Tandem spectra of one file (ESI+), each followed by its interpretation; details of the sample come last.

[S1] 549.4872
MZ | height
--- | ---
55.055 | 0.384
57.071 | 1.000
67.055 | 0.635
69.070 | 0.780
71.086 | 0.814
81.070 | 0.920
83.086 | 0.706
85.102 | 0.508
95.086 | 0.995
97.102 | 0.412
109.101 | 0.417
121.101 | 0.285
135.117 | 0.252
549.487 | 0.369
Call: Fragments: 95.086 C7H11+, 83.086 C6H11+, 81.070 C6H9+, 71.086 C5H11+, 69.070 C5H9+, 57.071 C4H9+. Ion C35H65O4+, likely [M+H-H2O]+ of C35H66O5; structure open. Class: Glycerolipids. RT = 815 s

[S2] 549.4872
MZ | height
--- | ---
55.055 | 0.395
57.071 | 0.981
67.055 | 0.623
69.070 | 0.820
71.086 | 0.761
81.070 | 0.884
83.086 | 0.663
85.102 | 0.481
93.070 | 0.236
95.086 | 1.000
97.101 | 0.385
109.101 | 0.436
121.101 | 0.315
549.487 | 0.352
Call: Assigned ions: 95.086 C7H11+, 81.070 C6H9+, 69.070 C5H9+, 57.071 C4H9+. Ion C35H65O4+, likely [M+H-H2O]+ of C35H66O5; structure open. Class: Glycerolipids. RT = 820 s

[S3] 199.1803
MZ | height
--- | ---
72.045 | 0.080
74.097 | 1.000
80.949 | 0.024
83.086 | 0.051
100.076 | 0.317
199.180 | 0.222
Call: Fragment formulas: 100.076 C5H10NO+, 74.097 C4H12N+, 72.045 C3H6NO+. Ion C11H23N2O+, likely [M+H]+ of C11H22N2O; structure open. Class: Organic carbonic acids and derivatives. RT = 817 s.
Candidates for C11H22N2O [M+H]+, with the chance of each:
- 3-cyclohexyl-1,1-diethylurea, CCN(CC)C(=O)NC1CCCCC1: 0.20
- other: 0.80

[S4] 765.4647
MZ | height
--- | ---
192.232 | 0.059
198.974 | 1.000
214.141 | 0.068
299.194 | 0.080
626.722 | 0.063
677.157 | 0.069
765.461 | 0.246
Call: Unknown. RT = 814 s

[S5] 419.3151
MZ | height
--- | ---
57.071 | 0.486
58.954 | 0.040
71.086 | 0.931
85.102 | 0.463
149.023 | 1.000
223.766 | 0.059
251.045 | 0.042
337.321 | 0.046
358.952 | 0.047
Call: Not annotated. RT = 810 s

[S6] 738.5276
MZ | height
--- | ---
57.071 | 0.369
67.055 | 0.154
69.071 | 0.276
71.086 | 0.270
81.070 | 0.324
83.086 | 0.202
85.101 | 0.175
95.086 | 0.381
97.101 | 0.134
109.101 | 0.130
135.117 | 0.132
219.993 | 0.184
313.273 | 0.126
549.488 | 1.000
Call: Fragment formulas: 549.488 C35H65O4+, 95.086 C7H11+, 57.071 C4H9+. PG 32:1, C38H73O10P, [M+NH4]+; phosphatidylglycerol (or its isomer BMP) by its class-specific fragments. RT = 819 s

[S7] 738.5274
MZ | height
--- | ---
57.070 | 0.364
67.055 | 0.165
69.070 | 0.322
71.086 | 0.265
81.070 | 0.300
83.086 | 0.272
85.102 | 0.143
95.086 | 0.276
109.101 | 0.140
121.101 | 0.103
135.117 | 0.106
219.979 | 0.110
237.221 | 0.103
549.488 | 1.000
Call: Assigned ions: 549.488 C35H65O4+, 95.086 C7H11+, 83.086 C6H11+, 81.070 C6H9+, 69.070 C5H9+, 57.070 C4H9+. Lipid: PG 32:1 (C38H73O10P, [M+NH4]+). Only the total of carbons and double bonds is known. RT = 814 s

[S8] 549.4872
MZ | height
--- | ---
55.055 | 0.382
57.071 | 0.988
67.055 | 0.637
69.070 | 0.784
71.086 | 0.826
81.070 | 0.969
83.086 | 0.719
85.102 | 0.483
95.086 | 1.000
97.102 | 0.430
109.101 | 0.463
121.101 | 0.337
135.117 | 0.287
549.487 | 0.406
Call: Peaks explained: 95.086 C7H11+, 57.071 C4H9+. Ion C35H65O4+, likely [M+H-H2O]+ of C35H66O5; structure open. Class: Glycerolipids. RT = 809 s

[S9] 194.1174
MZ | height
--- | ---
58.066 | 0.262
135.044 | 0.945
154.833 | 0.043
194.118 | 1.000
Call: Peaks explained: 135.044 C8H7O2+, 58.066 C3H8N+. Ion C11H16NO2+, likely [M+H]+ of C11H15NO2; structure open. RT = 817 s.
Candidates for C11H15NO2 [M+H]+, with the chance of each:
- 1,3-Benzodioxolylbutanamine, CCC(N)Cc1ccc2c(c1)OCO2: 0.11
- 3-[[ethyl(methyl)amino]methyl]benzoic acid, CCN(C)Cc1cccc(C(=O)O)c1: 0.04
- other: 0.85

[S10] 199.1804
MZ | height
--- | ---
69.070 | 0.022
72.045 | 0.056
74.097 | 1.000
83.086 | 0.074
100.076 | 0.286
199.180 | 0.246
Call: Main product ions: 100.076 C5H10NO+, 74.097 C4H12N+. Ion C11H23N2O+, likely [M+H]+ of C11H22N2O; structure open. Class: Organic carbonic acids and derivatives. RT = 812 s.
Candidates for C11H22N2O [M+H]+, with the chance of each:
- 3-cyclohexyl-1,1-diethylurea, CCN(CC)C(=O)NC1CCCCC1: 0.20
- other: 0.80

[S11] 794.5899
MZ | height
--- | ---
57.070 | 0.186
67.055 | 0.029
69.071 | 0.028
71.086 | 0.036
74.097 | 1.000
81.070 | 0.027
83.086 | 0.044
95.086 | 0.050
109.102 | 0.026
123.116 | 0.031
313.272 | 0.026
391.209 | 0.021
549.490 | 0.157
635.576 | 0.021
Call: No annotation. RT = 820 s

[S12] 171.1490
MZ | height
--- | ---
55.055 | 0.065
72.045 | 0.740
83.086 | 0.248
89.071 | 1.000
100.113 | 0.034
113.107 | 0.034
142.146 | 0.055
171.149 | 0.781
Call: Ion C9H19N2O+, likely [M+H]+ of C9H18N2O; structure open. RT = 811 s.
Candidates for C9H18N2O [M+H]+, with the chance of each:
- 3-Cyclohexyl-1,1-dimethylurea, CN(C)C(=O)NC1CCCCC1: 0.28
- other: 0.72

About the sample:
Organism: Escherichia coli
Mass spectrometer: Q Exactive HF
Preparation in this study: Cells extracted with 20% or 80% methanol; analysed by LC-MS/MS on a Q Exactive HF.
Sample: genotype: cutA knockout; extract: 80% methanol; strain: BW25113
Project: Non-targeted metabolomics of Escherichia coli and Synechococcus elongatus cell extract WT and deltacutA mutant
Tags: CutA, PII-like
